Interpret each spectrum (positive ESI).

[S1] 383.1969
ions = [(72.0811, 2), (86.0966, 2), (133.0651, 2), (184.0433, 2), (216.1022, 4, "C13H14NO2+ (loss of C9H13NO2)"), (258.1127, 33, "C15H16NO3+ (loss of C7H11NO)"), (259.1205, 100, "C15H17NO3+•"), (260.1241, 16), (383.1971, 10, "C22H27N2O4+ precursor")]
Interpretation: Best ion formula, uncertain: C22H27N2O4+. Estimated probability 0.72. RT 214 s.

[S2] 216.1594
ions = [(55.0548, 7, "C4H7+ (loss of C7H15NO3)"), (57.0704, 11, "C4H9+ (loss of C7H13NO3)"), (67.0547, 6, "C5H7+ (loss of C6H15NO3)"), (69.0702, 6, "C5H9+ (loss of C6H13NO3)"), (71.0859, 22, "C5H11+ (loss of C6H11NO3)"), (72.0811, 96, "C4H10N+ (loss of C7H12O3)"), (79.0545, 4, "C6H7+ (loss of C5H15NO3)"), (81.0700, 14, "C6H9+ (loss of C5H13NO3)"), (83.0858, 5, "C6H11+ (loss of C5H11NO3)"), (85.0649, 12, "C5H9O+ (loss of C6H13NO2)"), (86.0966, 100, "C5H12N+ (loss of C6H10O3)"), (93.0701, 8, "C7H9+ (loss of C4H13NO3)"), (95.0856, 7, "C7H11+ (loss of C4H11NO3)"), (97.0650, 6, "C6H9O+ (loss of C5H13NO2)"), (97.1013, 6, "C7H13+ (loss of C4H9NO3)"), (99.0806, 12, "C6H11O+ (loss of C5H11NO2)"), (107.0857, 6, "C8H11+ (loss of C3H11NO3)"), (111.0446, 5), (118.0865, 51, "C5H12NO2+ (loss of C6H10O)"), (119.0859, 6, "C9H11+ (loss of C2H11NO3)"), (119.0897, 4), (121.1015, 4, "C9H13+ (loss of C2H9NO3)"), (123.0808, 10, "C8H11O+ (loss of C3H11NO2)"), (132.1023, 50, "C6H14NO2+ (loss of C5H8O)"), (135.1172, 6), (139.0757, 5), (139.1123, 4), (145.1013, 4, "C11H13+ (loss of H9NO3)"), (163.1481, 22), (163.2105, 4), (164.1512, 3), (170.1543, 13, "C10H20NO+ (loss of CH2O2)"), (181.0869, 4), (181.1593, 8), (198.1495, 7, "C11H20NO2+ (loss of H2O)"), (199.0973, 6)]
Interpretation: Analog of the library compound (CCCCCCCCC(=O)NC(CCC)C(=O)O); mass difference -42.0470, -C3H6. Ion C11H22NO3+, neutral C11H21NO3. The formula is firmer than the structure. RT 215 s.

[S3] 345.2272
ions = [(55.0548, 11, "C4H7+"), (67.0546, 23, "C5H7+"), (69.0703, 17, "C5H9+"), (79.0545, 29, "C6H7+"), (81.0701, 39, "C6H9+"), (83.0857, 18, "C6H11+"), (93.0700, 32, "C7H9+"), (95.0856, 17, "C7H11+"), (97.1013, 33, "C7H13+"), (105.0701, 12, "C8H9+"), (107.0857, 28, "C8H11+"), (109.1014, 12, "C8H13+"), (119.0858, 21, "C9H11+"), (121.1015, 100, "C9H13+"), (123.0807, 14, "C8H11O+"), (125.0965, 44, "C8H13O+"), (131.0859, 19, "C10H11+"), (133.1016, 13, "C10H13+"), (139.1122, 60, "C9H15O+"), (145.1016, 13, "C11H13+"), (149.0964, 15, "C10H13O+ (loss of C8H20O5)"), (171.1019, 13, "C9H15O3+ (loss of C9H18O3)"), (171.1171, 11, "C13H15+ (loss of C5H18O6)"), (175.1121, 15, "C12H15O+ (loss of C6H18O5)"), (185.1177, 24, "C10H17O3+ (loss of C8H16O3)"), (189.1127, 23, "C9H17O4+ (loss of C9H16O2)"), (193.1229, 21), (203.1284, 53, "C10H19O4+ (loss of C8H14O2)"), (211.1333, 38, "C12H19O3+ (loss of C6H14O3)"), (255.1746, 16, "C18H23O+ (loss of H10O5)"), (263.2007, 11, "C17H27O2+ (loss of CH6O4)"), (273.1852, 75, "C18H25O2+ (loss of H8O4)"), (274.1884, 16), (291.1957, 94, "C18H27O3+ (loss of 3 H2O)"), (292.1990, 20), (309.2062, 30, "C18H29O4+ (loss of 2 H2O)")]
Interpretation: Ion C18H33O6+, likely [M+H]+ of C18H32O6; structure open. Estimated probability 0.98. RT 219 s.
Possible structures for C18H32O6 [M+H]+ (probability): delta14-9-PhytoF, CCC(O)C=CC(O)C1CC(O)C(CCCCCCCC(=O)O)O1: 13% | FA 18:2+4O, CCC(O)C1CC(O)C(C=CC(O)CCCCCCCC(=O)O)O1: 8% | delta10-13-PhytoF, CCC1OC(C(O)C=CC(O)CCCCCCCC(=O)O)CC1O: 6% | delta14-10-PhytoF, CCC(O)C=CC1OC(C(O)CCCCCCCC(=O)O)CC1O: 4% | other: 69%

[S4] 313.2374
ions = [(67.0547, 49, "C5H7+"), (69.0703, 24, "C5H9+"), (71.0495, 18), (79.0545, 22, "C6H7+"), (81.0701, 60, "C6H9+"), (83.0857, 17, "C6H11+"), (85.0650, 14, "C5H9O+"), (91.0544, 12, "C7H7+"), (93.0700, 55, "C7H9+"), (95.0857, 61, "C7H11+"), (97.0650, 12, "C6H9O+"), (97.1014, 18, "C7H13+"), (105.0701, 13, "C8H9+"), (107.0494, 12), (107.0858, 40, "C8H11+"), (109.1015, 39, "C8H13+"), (111.0807, 10, "C7H11O+"), (119.0860, 16, "C9H11+ (loss of C9H22O4)"), (121.1015, 100, "C9H13+ (loss of C9H20O4)"), (123.1171, 10, "C9H15+ (loss of C9H18O4)"), (125.0965, 21, "C8H13O+ (loss of C10H20O3)"), (131.0862, 10, "C10H11+ (loss of C8H22O4)"), (133.1016, 20, "C10H13+ (loss of C8H20O4)"), (135.1173, 70, "C10H15+ (loss of C8H18O4)"), (139.1124, 17, "C9H15O+ (loss of C9H18O3)"), (145.1017, 12, "C11H13+ (loss of C7H20O4)"), (147.1173, 16, "C11H15+ (loss of C7H18O4)"), (149.1329, 21, "C11H17+ (loss of C7H16O4)"), (159.1171, 12, "C12H15+ (loss of C6H18O4)"), (161.1328, 12, "C12H17+ (loss of C6H16O4)"), (203.1281, 11), (212.2016, 24), (259.2059, 26, "C18H27O+ (loss of 3 H2O)"), (277.2166, 68, "C18H29O2+ (loss of 2 H2O)"), (278.2202, 14), (295.2274, 23, "C18H31O3+ (loss of H2O)")]
Interpretation: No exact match. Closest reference: FA 18:2;O3 ([M+H-H2O]+ 311.2217), shifted by +2.0157 (+H2). Ion formula C18H33O4+. Likely change: two more hydrogens (a reduced form). The scaffold is a hypothesis. RT 221 s.

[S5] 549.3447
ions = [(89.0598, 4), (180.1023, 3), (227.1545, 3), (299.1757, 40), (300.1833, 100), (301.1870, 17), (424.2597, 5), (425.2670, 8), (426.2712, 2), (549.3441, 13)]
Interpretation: No confident match or formula. RT 221 s.

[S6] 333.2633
ions = [(55.0548, 7, "C4H7+"), (67.0546, 39, "C5H7+"), (69.0702, 22, "C5H9+"), (71.0495, 6, "C4H7O+"), (79.0545, 10, "C6H7+"), (81.0701, 78, "C6H9+"), (83.0857, 13, "C6H11+"), (85.0650, 7, "C5H9O+"), (91.0543, 32, "C7H7+"), (93.0700, 17, "C7H9+"), (95.0856, 80, "C7H11+"), (96.0890, 7), (97.0650, 6, "C6H9O+"), (97.1014, 11, "C7H13+"), (105.0701, 9, "C8H9+"), (107.0857, 16, "C8H11+"), (109.1014, 55, "C8H13+"), (119.0859, 10, "C9H11+"), (121.1015, 26, "C9H13+"), (123.1171, 31, "C9H15+"), (131.0860, 7, "C10H11+"), (133.1016, 13, "C10H13+"), (135.1172, 22, "C10H15+ (loss of C8H22O5)"), (137.1329, 12, "C10H17+ (loss of C8H20O5)"), (147.1172, 15, "C11H15+ (loss of C7H22O5)"), (149.1328, 12, "C11H17+ (loss of C7H20O5)"), (159.1171, 9, "C12H15+ (loss of C6H22O5)"), (161.1327, 15, "C12H17+ (loss of C6H20O5)"), (165.1276, 7, "C11H17O+ (loss of C7H20O4)"), (173.1329, 7, "C13H17+ (loss of C5H20O5)"), (242.2116, 14), (243.2110, 15, "C18H27+ (loss of H10O5)"), (261.2216, 36, "C18H29O+ (loss of H8O4)"), (279.2321, 100, "C18H31O2+ (loss of 3 H2O)"), (280.2355, 22), (297.2427, 11, "C18H33O3+ (loss of 2 H2O)")]
Interpretation: Ion C18H37O5+, likely [M+H]+ of C18H36O5; structure open. Estimated probability 0.96. RT 229 s.
Possible structures for C18H36O5 [M+H]+ (probability): CCCCCC(O)C(O)CC(O)CCCCCCCCC(=O)O (in silico): 5% | 9,10,13-trihydroxystearic acid, CCCCCC(O)CCC(O)C(O)CCCCCCCC(=O)O: 4% | 9,12,13-trihydroxyoctadecanoic acid, CCCCCC(O)C(O)CCC(O)CCCCCCCC(=O)O (in silico): 3% | other: 88%

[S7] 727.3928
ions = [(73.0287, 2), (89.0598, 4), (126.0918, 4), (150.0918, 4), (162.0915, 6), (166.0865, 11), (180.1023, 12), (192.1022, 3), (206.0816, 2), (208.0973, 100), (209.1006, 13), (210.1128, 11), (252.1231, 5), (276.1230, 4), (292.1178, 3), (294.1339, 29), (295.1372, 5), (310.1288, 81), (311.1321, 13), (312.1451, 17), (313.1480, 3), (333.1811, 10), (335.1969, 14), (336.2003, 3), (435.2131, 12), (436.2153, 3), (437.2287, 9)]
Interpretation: Unassigned. RT 230 s.

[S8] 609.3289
ions = [(73.0287, 3), (89.0598, 3), (108.0809, 10, "C7H10N+"), (122.0604, 2), (124.0760, 4, "C7H10NO+"), (126.0917, 4, "C7H12NO+"), (133.0864, 2), (148.0760, 24, "C9H10NO+"), (149.0790, 3), (150.0916, 20, "C9H12NO+"), (166.0865, 100, "C9H12NO2+"), (167.0899, 14), (168.1022, 66, "C9H14NO2+"), (169.1055, 5), (180.1023, 93, "C10H14NO2+"), (181.1057, 7), (233.1651, 2), (273.1600, 5, "C16H21N2O2+"), (275.1758, 8, "C16H23N2O2+"), (291.1707, 19, "C16H23N2O3+"), (292.1740, 6), (293.1863, 31, "C16H25N2O3+"), (294.1898, 5), (301.1549, 15, "C17H21N2O3+"), (303.1706, 14, "C17H23N2O3+"), (304.1740, 4), (305.1500, 4, "C16H21N2O4+"), (305.1869, 2), (319.1655, 18, "C17H23N2O4+"), (343.1661, 3), (470.2651, 2)]
Interpretation: Composition C33H45N4O7+; not identified further. Likely class: Tetrapyrroles and derivatives. Estimated probability 0.96. RT 233 s.

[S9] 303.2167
ions = [(67.0546, 6, "C5H7+"), (69.0702, 3), (79.0545, 5, "C6H7+"), (81.0701, 7, "C6H9+"), (83.0857, 6, "C6H11+"), (86.0966, 4), (91.0542, 4), (93.0700, 14, "C7H9+"), (95.0856, 7, "C7H11+"), (105.0700, 3), (107.0857, 13, "C8H11+ (loss of C8H20O5)"), (109.1014, 4), (111.0806, 3), (119.0858, 6, "C9H11+ (loss of C7H20O5)"), (121.1014, 28, "C9H13+ (loss of C7H18O5)"), (123.0807, 4), (124.0760, 7), (131.0859, 5, "C10H11+ (loss of C6H20O5)"), (133.1015, 9, "C10H13+ (loss of C6H18O5)"), (135.0808, 3), (135.1172, 11, "C10H15+ (loss of C6H16O5)"), (137.0965, 10, "C9H13O+ (loss of C7H18O4)"), (147.1171, 6, "C11H15+ (loss of C5H16O5)"), (149.0964, 4), (151.1120, 8, "C10H15O+ (loss of C6H16O4)"), (153.0912, 6, "C9H13O2+ (loss of C7H18O3)"), (180.1022, 64), (181.1058, 3), (203.1798, 4), (213.1641, 9, "C16H21+ (loss of H10O5)"), (231.1745, 10, "C16H23O+ (loss of H8O4)"), (243.1495, 3), (249.1851, 100, "C16H25O2+ (loss of 3 H2O)"), (250.1885, 18), (267.1956, 10, "C16H27O3+ (loss of 2 H2O)"), (285.2062, 3)]
Interpretation: Ion C16H31O5+, likely [M+H]+ of C16H30O5; structure open. Estimated probability 0.98. RT 235 s.

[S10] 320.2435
ions = [(67.0546, 2), (79.0545, 2), (81.0701, 4, "C6H9+"), (83.0857, 3), (91.0543, 3), (93.0700, 6, "C7H9+"), (95.0856, 4), (107.0857, 7, "C8H11+"), (109.1015, 2), (119.0859, 3), (121.1015, 17, "C9H13+ (loss of C7H21NO5)"), (131.0859, 3), (133.1015, 6, "C10H13+ (loss of C6H21NO5)"), (135.1172, 7, "C10H15+ (loss of C6H19NO5)"), (137.0966, 5, "C9H13O+ (loss of C7H21NO4)"), (147.1172, 4, "C11H15+ (loss of C5H19NO5)"), (149.0964, 2), (151.1120, 5, "C10H15O+ (loss of C6H19NO4)"), (153.0913, 5, "C9H13O2+ (loss of C7H21NO3)"), (194.1181, 2), (196.1339, 2), (203.1800, 2), (213.1640, 7), (231.1745, 8, "C16H23O+ (loss of H11NO4)"), (249.1851, 100, "C16H25O2+ (loss of H9NO3)"), (250.1885, 19), (267.1957, 20, "C16H27O3+ (loss of 2 H2O + NH3)"), (268.1992, 4), (285.2063, 7, "C16H29O4+ (loss of H2O + NH3)")]
Interpretation: Ion C16H34NO5+, likely [M+NH4]+ of C16H30O5; structure open. Estimated probability 0.99. RT 236 s.

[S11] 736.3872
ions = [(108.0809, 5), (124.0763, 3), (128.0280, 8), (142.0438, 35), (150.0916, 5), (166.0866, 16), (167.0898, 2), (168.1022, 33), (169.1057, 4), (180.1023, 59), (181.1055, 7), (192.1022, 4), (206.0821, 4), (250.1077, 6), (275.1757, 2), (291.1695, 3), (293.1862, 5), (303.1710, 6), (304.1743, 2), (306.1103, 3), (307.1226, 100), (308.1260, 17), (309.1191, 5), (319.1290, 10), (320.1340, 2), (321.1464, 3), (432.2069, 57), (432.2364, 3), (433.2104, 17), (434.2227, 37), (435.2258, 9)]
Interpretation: No annotation. RT 237 s.

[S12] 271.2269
ions = [(55.0548, 43, "C4H7+"), (57.0704, 21, "C4H9+"), (67.0546, 32, "C5H7+"), (69.0703, 94, "C5H9+"), (79.0545, 11, "C6H7+ (loss of C10H24O3)"), (81.0701, 72, "C6H9+ (loss of C10H22O3)"), (83.0857, 82, "C6H11+ (loss of C10H20O3)"), (91.0544, 11, "C7H7+ (loss of C9H24O3)"), (93.0701, 28, "C7H9+ (loss of C9H22O3)"), (95.0857, 77, "C7H11+ (loss of C9H20O3)"), (97.0650, 18, "C6H9O+ (loss of C10H22O2)"), (97.1014, 100, "C7H13+ (loss of C9H18O3)"), (99.0807, 12, "C6H11O+ (loss of C10H20O2)"), (105.0701, 16), (107.0858, 29, "C8H11+ (loss of C8H20O3)"), (109.1015, 41, "C8H13+ (loss of C8H18O3)"), (111.1171, 47, "C8H15+ (loss of C8H16O3)"), (119.0859, 26), (121.1015, 52, "C9H13+ (loss of C7H18O3)"), (123.1172, 26, "C9H15+ (loss of C7H16O3)"), (133.1016, 39), (135.1172, 55, "C10H15+ (loss of C6H16O3)"), (137.0965, 11, "C9H13O+ (loss of C7H18O2)"), (137.1331, 15, "C10H17+ (loss of C6H14O3)"), (139.1123, 15, "C9H15O+ (loss of C7H16O2)"), (147.1173, 32), (149.1328, 12, "C11H17+ (loss of C5H14O3)"), (151.1123, 14), (151.1485, 11, "C11H19+ (loss of C5H12O3)"), (153.1276, 13, "C10H17O+ (loss of C6H14O2)"), (161.1328, 29), (165.1276, 17), (175.1485, 14), (217.1954, 55), (235.2058, 33, "C16H27O+ (loss of 2 H2O)"), (253.2165, 17, "C16H29O2+ (loss of H2O)")]
Interpretation: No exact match. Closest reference: FA 16:1 ([M+H]+ 255.2319), shifted by +15.9949 (+O). Formula C16H30O3, [M+H]+. Most simply an extra oxygen (hydroxylated or oxidized form), position undetermined. Treat the relationship as a lead only. RT 238 s.

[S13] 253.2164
ions = [(55.0548, 43, "C4H7+ (loss of C12H22O2)"), (57.0704, 20, "C4H9+ (loss of C12H20O2)"), (67.0546, 34, "C5H7+ (loss of C11H22O2)"), (69.0703, 100, "C5H9+ (loss of C11H20O2)"), (81.0701, 74, "C6H9+ (loss of C10H20O2)"), (83.0857, 82, "C6H11+ (loss of C10H18O2)"), (87.0443, 15, "C4H7O2+ (loss of C12H22)"), (91.0544, 14, "C7H7+ (loss of C9H22O2)"), (93.0700, 24, "C7H9+ (loss of C9H20O2)"), (95.0857, 80, "C7H11+ (loss of C9H18O2)"), (97.0649, 15, "C6H9O+ (loss of C10H20O)"), (97.1013, 93, "C7H13+ (loss of C9H16O2)"), (105.0701, 19, "C8H9+ (loss of C8H20O2)"), (107.0857, 25, "C8H11+ (loss of C8H18O2)"), (109.1014, 41, "C8H13+ (loss of C8H16O2)"), (111.0808, 14, "C7H11O+ (loss of C9H18O)"), (111.1171, 36, "C8H15+ (loss of C8H14O2)"), (119.0859, 28, "C9H11+ (loss of C7H18O2)"), (121.1015, 55, "C9H13+ (loss of C7H16O2)"), (123.0806, 13, "C8H11O+ (loss of C8H18O)"), (123.1172, 24, "C9H15+ (loss of C7H14O2)"), (125.0964, 13, "C8H13O+ (loss of C8H16O)"), (133.1016, 39, "C10H13+ (loss of C6H16O2)"), (135.1172, 47, "C10H15+ (loss of C6H14O2)"), (137.0964, 14, "C9H13O+ (loss of C7H16O)"), (137.1331, 16, "C10H17+ (loss of C6H12O2)"), (139.1121, 13, "C9H15O+ (loss of C7H14O)"), (147.1172, 36), (149.1328, 13, "C11H17+ (loss of C5H12O2)"), (151.1121, 17, "C10H15O+ (loss of C6H14O)"), (151.1485, 14, "C11H19+ (loss of C5H10O2)"), (161.1326, 32), (165.1277, 17, "C11H17O+ (loss of C5H12O)"), (217.1954, 74, "C16H25+ (loss of 2 H2O)"), (235.2059, 41, "C16H27O+ (loss of H2O)"), (253.2164, 43, "C16H29O2+ precursor")]
Interpretation: Composition C16H29O2+; not identified further. Estimated probability 1.00. Possibly an in-source product of S12. RT 238 s.

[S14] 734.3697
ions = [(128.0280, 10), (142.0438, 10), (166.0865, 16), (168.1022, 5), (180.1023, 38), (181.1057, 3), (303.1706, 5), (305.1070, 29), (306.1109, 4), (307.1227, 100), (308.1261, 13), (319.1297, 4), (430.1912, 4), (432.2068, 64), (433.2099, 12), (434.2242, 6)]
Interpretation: Not annotated. RT 239 s.

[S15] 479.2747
ions = [(57.0341, 6, "C3H5O+"), (69.0339, 7, "C4H5O+"), (81.0338, 9, "C5H5O+"), (81.0702, 11, "C6H9+"), (93.0701, 8, "C7H9+"), (95.0857, 6, "C7H11+"), (97.0286, 9, "C5H5O2+"), (107.0857, 9, "C8H11+"), (109.1015, 7, "C8H13+"), (115.0393, 8, "C5H7O3+"), (119.0860, 7, "C9H11+"), (123.0556, 100, "C6H7N2O+"), (141.0662, 6, "C6H9N2O2+"), (145.1015, 7, "C11H13+"), (146.0606, 9, "C9H8NO+"), (148.0763, 6, "C9H10NO+"), (149.0967, 14, "C10H13O+"), (160.0759, 7, "C10H10NO+"), (161.1327, 6, "C12H17+"), (174.0917, 7, "C11H12NO+"), (189.1281, 7, "C13H17O+"), (251.1803, 12, "C19H23+"), (255.0978, 48, "C11H15N2O5+"), (256.1015, 8), (286.2169, 39, "C19H28NO+ (loss of C6H11NO6)"), (287.2220, 7), (304.2273, 7, "C19H30NO2+ (loss of C6H9NO5)"), (330.2069, 51, "C20H28NO3+ (loss of C5H11NO4)"), (331.2101, 9), (347.2338, 21, "C20H31N2O3+ (loss of C5H8O4)"), (409.2752, 8), (418.2589, 53, "C24H36NO5+ (loss of CH3NO2)"), (419.2624, 18), (462.2492, 17, "C25H36NO7+ (loss of NH3)"), (463.2551, 6), (479.2733, 8, "C25H39N2O7+ precursor")]
Interpretation: Composition C25H39N2O7+; not identified further. Estimated probability 0.92. RT 244 s.

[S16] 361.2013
ions = [(69.0703, 6, "C5H9+"), (79.0545, 8, "C6H7+"), (81.0701, 10, "C6H9+"), (91.0543, 5, "C7H7+"), (93.0701, 5, "C7H9+"), (95.0857, 34, "C7H11+"), (97.0650, 9, "C6H9O+"), (105.0701, 10, "C8H9+"), (107.0858, 16, "C8H11+"), (109.1014, 13, "C8H13+"), (119.0859, 6, "C9H11+"), (121.1014, 5, "C9H13+"), (133.1016, 31, "C10H13+"), (175.1125, 5, "C12H15O+ (loss of C9H14O4)"), (177.0914, 13, "C11H13O2+ (loss of C10H16O3)"), (187.0760, 6, "C12H11O2+ (loss of C9H18O3)"), (201.0916, 6, "C13H13O2+ (loss of C8H16O3)"), (205.0864, 26, "C12H13O3+ (loss of C9H16O2)"), (219.1019, 6, "C13H15O3+ (loss of C8H14O2)"), (222.1128, 8), (223.0967, 36, "C12H15O4+ (loss of C9H14O)"), (231.1019, 11, "C14H15O3+ (loss of C7H14O2)"), (239.1070, 10), (245.1178, 8, "C15H17O3+ (loss of C6H12O2)"), (247.0968, 21, "C14H15O4+ (loss of C7H14O)"), (255.1381, 5, "C17H19O2+ (loss of C4H10O3)"), (261.1125, 12, "C15H17O4+ (loss of C6H12O)"), (281.1534, 5, "C19H21O2+ (loss of C2H8O3)"), (283.1332, 18, "C18H19O3+ (loss of C3H10O2)"), (287.1281, 25, "C17H19O4+ (loss of C4H10O)"), (301.1440, 10, "C18H21O4+ (loss of C3H8O)"), (325.1802, 32, "C21H25O3+ (loss of 2 H2O)"), (326.1839, 6), (342.2068, 8), (343.1908, 100, "C21H27O4+ (loss of H2O)"), (344.1942, 23)]
Interpretation: Composition C21H29O5+; not identified further. Estimated probability 1.00. RT 245 s.

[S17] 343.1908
ions = [(67.0547, 25, "C5H7+"), (69.0704, 12, "C5H9+"), (79.0546, 20, "C6H7+"), (81.0700, 31, "C6H9+"), (89.0600, 14), (91.0546, 17, "C7H7+"), (93.0701, 28, "C7H9+"), (95.0857, 100, "C7H11+"), (97.0652, 17, "C6H9O+"), (105.0703, 13, "C8H9+"), (107.0857, 34, "C8H11+"), (109.1015, 27, "C8H13+"), (119.0860, 12, "C9H11+"), (121.1014, 35, "C9H13+"), (131.0862, 14, "C10H11+"), (133.1017, 37, "C10H13+"), (135.1176, 13, "C10H15+"), (139.1122, 12, "C9H15O+"), (143.0862, 15, "C11H11+"), (145.1019, 17, "C11H13+ (loss of C10H14O4)"), (149.0967, 12, "C10H13O+ (loss of C11H14O3)"), (202.0848, 22), (205.0865, 15, "C12H13O3+ (loss of C9H14O)"), (222.1860, 16), (223.0975, 16, "C12H15O4+ (loss of C9H12)"), (231.1025, 20, "C14H15O3+ (loss of C7H12O)"), (245.1181, 13, "C15H17O3+ (loss of C6H10O)"), (247.0969, 45, "C14H15O4+ (loss of C7H12)"), (261.1131, 19, "C15H17O4+ (loss of C6H10)"), (269.1178, 24, "C17H17O3+ (loss of C4H10O)"), (283.1335, 13, "C18H19O3+ (loss of C3H8O)"), (287.1286, 23, "C17H19O4+ (loss of C4H8)"), (289.1599, 12, "C21H21O+ (loss of 3 H2O)"), (309.1865, 12), (325.1806, 48, "C21H25O3+ (loss of H2O)"), (343.1906, 96, "C21H27O4+ precursor")]
Interpretation: Composition C21H27O4+; not identified further. Estimated probability 0.99. RT 245 s.

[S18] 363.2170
ions = [(58.0656, 36), (91.0543, 100, "C7H7+"), (92.0576, 11), (93.0700, 9, "C7H9+"), (95.0857, 7, "C7H11+"), (107.0858, 6, "C8H11+"), (109.1014, 7, "C8H13+"), (121.1015, 39, "C9H13+"), (123.0443, 8, "C7H7O2+"), (126.0529, 21), (165.0912, 8, "C10H13O2+ (loss of C11H18O3)"), (167.1069, 11, "C10H15O2+ (loss of C11H16O3)"), (179.1069, 17, "C11H15O2+ (loss of C10H16O3)"), (191.1071, 40, "C12H15O2+ (loss of C9H16O3)"), (192.1105, 7), (205.0866, 10, "C12H13O3+ (loss of C9H18O2)"), (205.1229, 7, "C13H17O2+ (loss of C8H14O3)"), (215.1069, 8, "C14H15O2+ (loss of C7H16O3)"), (223.0968, 6, "C12H15O4+ (loss of C9H16O)"), (240.2326, 10), (243.1382, 32, "C16H19O2+ (loss of C5H12O3)"), (262.2142, 16), (270.2430, 42), (271.1332, 10), (271.2465, 11), (289.1439, 23, "C17H21O4+ (loss of C4H10O)"), (290.1478, 7), (299.2008, 26, "C20H27O2+ (loss of CH2O2 + H2O)"), (300.2044, 7), (307.2722, 24), (309.1853, 9, "C21H25O2+ (loss of 3 H2O)"), (327.1959, 90, "C21H27O3+ (loss of 2 H2O)"), (328.1994, 21), (345.2064, 92, "C21H29O4+ (loss of H2O)"), (346.2100, 22), (363.2164, 27, "C21H31O5+ precursor")]
Interpretation: Composition C21H31O5+; not identified further. Estimated probability 0.99. RT 253 s.
Possible structures (probability): CC12CC(O)C(O)CC1CCC1C2C2CC3(C(O)O2)C(C(=O)CO)CCC13 as [M+H-H2O]+: 14% | Poststerone, CC(=O)C1CCC2(O)C3=CC(=O)C4CC(O)C(O)CC4(C)C3CCC12C as [M+H]+: 13% | other: 73%

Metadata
Source: Homo sapiens
Mass spectrometer: Q Exactive
Preparation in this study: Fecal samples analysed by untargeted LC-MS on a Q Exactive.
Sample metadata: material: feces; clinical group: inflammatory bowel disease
Study: IBD Stool Samples Metabolomics
Tags: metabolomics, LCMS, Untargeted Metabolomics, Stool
